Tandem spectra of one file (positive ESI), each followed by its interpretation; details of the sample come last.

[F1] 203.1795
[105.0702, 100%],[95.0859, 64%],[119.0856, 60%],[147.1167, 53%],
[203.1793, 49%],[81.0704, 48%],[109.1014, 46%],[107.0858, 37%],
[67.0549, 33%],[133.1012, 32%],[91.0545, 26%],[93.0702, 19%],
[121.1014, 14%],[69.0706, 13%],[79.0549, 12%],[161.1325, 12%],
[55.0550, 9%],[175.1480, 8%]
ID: Composition C15H23+; not identified further. CE 27.5.
Fragment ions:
- m/z 55.0550 C4H7+
- m/z 67.0549 C5H7+
- m/z 69.0706 C5H9+
- m/z 79.0549 C6H7+
- m/z 81.0704 C6H9+
- m/z 91.0545 C7H7+
- m/z 93.0702 C7H9+
- m/z 95.0859 C7H11+
- m/z 105.0702 C8H9+
- m/z 107.0858 C8H11+
- m/z 109.1014 C8H13+
- m/z 119.0856 C9H11+
- m/z 121.1014 C9H13+
- m/z 133.1012 C10H13+
- m/z 147.1167 C11H15+
- m/z 161.1325 C12H17+
- m/z 175.1480 C13H19+
- m/z 203.1793 precursor

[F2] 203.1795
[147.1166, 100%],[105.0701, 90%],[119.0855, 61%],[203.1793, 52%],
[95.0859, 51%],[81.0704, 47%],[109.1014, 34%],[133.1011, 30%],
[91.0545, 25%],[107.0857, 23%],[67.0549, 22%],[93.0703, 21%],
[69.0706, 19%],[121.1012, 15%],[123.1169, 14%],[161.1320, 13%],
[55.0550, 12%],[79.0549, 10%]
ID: Composition C15H23+; not identified further. CE 27.5.
Fragment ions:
- m/z 55.0550 C4H7+
- m/z 67.0549 C5H7+
- m/z 69.0706 C5H9+
- m/z 79.0549 C6H7+
- m/z 81.0704 C6H9+
- m/z 91.0545 C7H7+
- m/z 93.0703 C7H9+
- m/z 95.0859 C7H11+
- m/z 105.0701 C8H9+
- m/z 107.0857 C8H11+
- m/z 109.1014 C8H13+
- m/z 119.0855 C9H11+
- m/z 121.1012 C9H13+
- m/z 123.1169 C9H15+
- m/z 133.1011 C10H13+
- m/z 147.1166 C11H15+
- m/z 161.1320 C12H17+
- m/z 203.1793 precursor

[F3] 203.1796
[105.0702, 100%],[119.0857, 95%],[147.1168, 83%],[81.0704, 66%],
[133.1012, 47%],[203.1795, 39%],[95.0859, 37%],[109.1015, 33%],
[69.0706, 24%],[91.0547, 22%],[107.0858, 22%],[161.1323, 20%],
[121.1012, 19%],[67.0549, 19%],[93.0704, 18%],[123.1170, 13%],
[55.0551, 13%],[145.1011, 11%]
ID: Composition C15H23+; not identified further. CE 27.5.
Fragment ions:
- m/z 55.0551 C4H7+
- m/z 67.0549 C5H7+
- m/z 69.0706 C5H9+
- m/z 81.0704 C6H9+
- m/z 91.0547 C7H7+
- m/z 93.0704 C7H9+
- m/z 95.0859 C7H11+
- m/z 105.0702 C8H9+
- m/z 107.0858 C8H11+
- m/z 109.1015 C8H13+
- m/z 119.0857 C9H11+
- m/z 121.1012 C9H13+
- m/z 123.1170 C9H15+
- m/z 133.1012 C10H13+
- m/z 145.1011 C11H13+
- m/z 147.1168 C11H15+
- m/z 161.1323 C12H17+
- m/z 203.1795 precursor

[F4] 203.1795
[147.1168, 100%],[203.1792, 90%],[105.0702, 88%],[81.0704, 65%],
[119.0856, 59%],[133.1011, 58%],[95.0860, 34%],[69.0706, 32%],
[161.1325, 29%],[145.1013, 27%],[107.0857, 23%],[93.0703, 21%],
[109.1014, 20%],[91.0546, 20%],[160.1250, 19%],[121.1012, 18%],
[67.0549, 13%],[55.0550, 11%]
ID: Composition C15H23+; not identified further. CE 27.5.
Fragment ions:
- m/z 55.0550 C4H7+
- m/z 67.0549 C5H7+
- m/z 69.0706 C5H9+
- m/z 81.0704 C6H9+
- m/z 91.0546 C7H7+
- m/z 93.0703 C7H9+
- m/z 95.0860 C7H11+
- m/z 105.0702 C8H9+
- m/z 107.0857 C8H11+
- m/z 109.1014 C8H13+
- m/z 119.0856 C9H11+
- m/z 121.1012 C9H13+
- m/z 133.1011 C10H13+
- m/z 145.1013 C11H13+
- m/z 147.1168 C11H15+
- m/z 160.1250 C12H16+•
- m/z 161.1325 C12H17+
- m/z 203.1792 precursor

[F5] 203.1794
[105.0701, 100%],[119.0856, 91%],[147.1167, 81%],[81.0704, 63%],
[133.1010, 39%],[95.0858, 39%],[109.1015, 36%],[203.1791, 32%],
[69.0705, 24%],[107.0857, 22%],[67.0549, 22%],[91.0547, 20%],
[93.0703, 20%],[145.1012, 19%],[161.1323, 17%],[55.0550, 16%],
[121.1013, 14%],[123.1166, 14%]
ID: Composition C15H23+; not identified further. CE 27.5.
Fragment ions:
- m/z 55.0550 C4H7+
- m/z 67.0549 C5H7+
- m/z 69.0705 C5H9+
- m/z 81.0704 C6H9+
- m/z 91.0547 C7H7+
- m/z 93.0703 C7H9+
- m/z 95.0858 C7H11+
- m/z 105.0701 C8H9+
- m/z 107.0857 C8H11+
- m/z 109.1015 C8H13+
- m/z 119.0856 C9H11+
- m/z 121.1013 C9H13+
- m/z 123.1166 C9H15+
- m/z 133.1010 C10H13+
- m/z 145.1012 C11H13+
- m/z 147.1167 C11H15+
- m/z 161.1323 C12H17+
- m/z 203.1791 precursor

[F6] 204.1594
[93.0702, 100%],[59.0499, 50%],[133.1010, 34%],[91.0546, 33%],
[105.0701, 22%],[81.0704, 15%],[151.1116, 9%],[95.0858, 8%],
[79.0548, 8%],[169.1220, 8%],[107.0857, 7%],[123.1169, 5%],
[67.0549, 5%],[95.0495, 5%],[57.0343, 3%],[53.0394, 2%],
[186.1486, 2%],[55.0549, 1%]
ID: C10H22NO3+; most likely C10H18O3 as [M+NH4]+. No structure assigned. Likely class: Prenol lipids. CE 27.5.
Fragment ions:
- m/z 59.0499 C3H7O+
- m/z 67.0549 C5H7+
- m/z 79.0548 C6H7+
- m/z 81.0704 C6H9+
- m/z 91.0546 C7H7+
- m/z 93.0702 C7H9+
- m/z 95.0495 C6H7O+
- m/z 95.0858 C7H11+
- m/z 105.0701 C8H9+
- m/z 107.0857 C8H11+
- m/z 123.1169 C9H15+
- m/z 133.1010 C10H13+
- m/z 151.1116 C10H15O+
- m/z 169.1220 C10H17O2+

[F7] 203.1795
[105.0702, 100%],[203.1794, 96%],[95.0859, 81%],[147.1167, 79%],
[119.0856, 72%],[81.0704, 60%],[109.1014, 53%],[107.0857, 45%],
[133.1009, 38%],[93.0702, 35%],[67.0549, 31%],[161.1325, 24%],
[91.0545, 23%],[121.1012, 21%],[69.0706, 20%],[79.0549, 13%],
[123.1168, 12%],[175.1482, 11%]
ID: Composition C15H23+; not identified further. CE 27.5.
Fragment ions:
- m/z 67.0549 C5H7+
- m/z 69.0706 C5H9+
- m/z 79.0549 C6H7+
- m/z 81.0704 C6H9+
- m/z 91.0545 C7H7+
- m/z 93.0702 C7H9+
- m/z 95.0859 C7H11+
- m/z 105.0702 C8H9+
- m/z 107.0857 C8H11+
- m/z 109.1014 C8H13+
- m/z 119.0856 C9H11+
- m/z 121.1012 C9H13+
- m/z 123.1168 C9H15+
- m/z 133.1009 C10H13+
- m/z 147.1167 C11H15+
- m/z 161.1325 C12H17+
- m/z 175.1482 C13H19+
- m/z 203.1794 precursor

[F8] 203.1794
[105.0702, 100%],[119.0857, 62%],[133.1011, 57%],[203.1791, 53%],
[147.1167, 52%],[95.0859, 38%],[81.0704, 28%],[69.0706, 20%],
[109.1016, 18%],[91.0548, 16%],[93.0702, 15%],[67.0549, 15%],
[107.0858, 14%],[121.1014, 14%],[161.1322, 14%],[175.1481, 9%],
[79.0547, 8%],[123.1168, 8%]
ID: Composition C15H23+; not identified further. CE 27.5.
Fragment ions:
- m/z 67.0549 C5H7+
- m/z 69.0706 C5H9+
- m/z 79.0547 C6H7+
- m/z 81.0704 C6H9+
- m/z 91.0548 C7H7+
- m/z 93.0702 C7H9+
- m/z 95.0859 C7H11+
- m/z 105.0702 C8H9+
- m/z 107.0858 C8H11+
- m/z 109.1016 C8H13+
- m/z 119.0857 C9H11+
- m/z 121.1014 C9H13+
- m/z 123.1168 C9H15+
- m/z 133.1011 C10H13+
- m/z 147.1167 C11H15+
- m/z 161.1322 C12H17+
- m/z 175.1481 C13H19+
- m/z 203.1791 precursor

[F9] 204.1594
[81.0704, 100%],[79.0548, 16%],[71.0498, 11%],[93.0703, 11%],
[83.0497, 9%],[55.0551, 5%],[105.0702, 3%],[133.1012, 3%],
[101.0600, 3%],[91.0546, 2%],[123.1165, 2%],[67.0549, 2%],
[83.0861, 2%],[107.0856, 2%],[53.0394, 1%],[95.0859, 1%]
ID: Composition C10H22NO3+; not identified further. CE 27.5.
Fragment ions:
- m/z 55.0551 C4H7+
- m/z 71.0498 C4H7O+
- m/z 79.0548 C6H7+
- m/z 81.0704 C6H9+
- m/z 83.0497 C5H7O+
- m/z 93.0703 C7H9+

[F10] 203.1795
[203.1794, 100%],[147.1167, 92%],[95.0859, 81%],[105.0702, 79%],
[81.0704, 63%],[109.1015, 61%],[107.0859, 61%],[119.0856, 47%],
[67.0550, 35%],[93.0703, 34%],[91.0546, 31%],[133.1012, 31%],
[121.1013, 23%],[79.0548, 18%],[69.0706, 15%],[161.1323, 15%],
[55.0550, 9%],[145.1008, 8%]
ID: Composition C15H23+; not identified further. CE 27.5.
Fragment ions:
- m/z 55.0550 C4H7+
- m/z 67.0550 C5H7+
- m/z 69.0706 C5H9+
- m/z 79.0548 C6H7+
- m/z 81.0704 C6H9+
- m/z 91.0546 C7H7+
- m/z 93.0703 C7H9+
- m/z 95.0859 C7H11+
- m/z 105.0702 C8H9+
- m/z 107.0859 C8H11+
- m/z 109.1015 C8H13+
- m/z 119.0856 C9H11+
- m/z 121.1013 C9H13+
- m/z 133.1012 C10H13+
- m/z 145.1008 C11H13+
- m/z 147.1167 C11H15+
- m/z 161.1323 C12H17+
- m/z 203.1794 precursor

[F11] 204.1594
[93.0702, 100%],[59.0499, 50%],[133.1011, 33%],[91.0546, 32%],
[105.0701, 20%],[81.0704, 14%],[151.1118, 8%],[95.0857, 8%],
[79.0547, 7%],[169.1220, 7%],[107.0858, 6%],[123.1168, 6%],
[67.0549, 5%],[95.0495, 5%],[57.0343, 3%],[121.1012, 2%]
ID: C10H22NO3+; most likely C10H18O3 as [M+NH4]+. No structure assigned. Likely class: Prenol lipids. CE 27.5.
Fragment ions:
- m/z 59.0499 C3H7O+
- m/z 67.0549 C5H7+
- m/z 79.0547 C6H7+
- m/z 81.0704 C6H9+
- m/z 91.0546 C7H7+
- m/z 93.0702 C7H9+
- m/z 95.0495 C6H7O+
- m/z 95.0857 C7H11+
- m/z 105.0701 C8H9+
- m/z 107.0858 C8H11+
- m/z 123.1168 C9H15+
- m/z 133.1011 C10H13+
- m/z 151.1118 C10H15O+
- m/z 169.1220 C10H17O2+

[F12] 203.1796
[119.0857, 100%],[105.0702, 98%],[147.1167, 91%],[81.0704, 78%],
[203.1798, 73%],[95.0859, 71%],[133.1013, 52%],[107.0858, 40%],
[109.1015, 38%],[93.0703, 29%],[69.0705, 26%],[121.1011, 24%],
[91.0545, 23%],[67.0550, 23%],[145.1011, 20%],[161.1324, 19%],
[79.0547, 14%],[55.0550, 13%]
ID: Composition C15H23+; not identified further. CE 27.5.
Fragment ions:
- m/z 55.0550 C4H7+
- m/z 67.0550 C5H7+
- m/z 69.0705 C5H9+
- m/z 79.0547 C6H7+
- m/z 81.0704 C6H9+
- m/z 91.0545 C7H7+
- m/z 93.0703 C7H9+
- m/z 95.0859 C7H11+
- m/z 105.0702 C8H9+
- m/z 107.0858 C8H11+
- m/z 109.1015 C8H13+
- m/z 119.0857 C9H11+
- m/z 121.1011 C9H13+
- m/z 133.1013 C10H13+
- m/z 145.1011 C11H13+
- m/z 147.1167 C11H15+
- m/z 161.1324 C12H17+
- m/z 203.1798 precursor

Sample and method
Study organism: Illicium henryi
Mass spectrometer: Q Exactive
Title: Reference metabolome of Illicium henryi, several tissues, redundant spectra removed
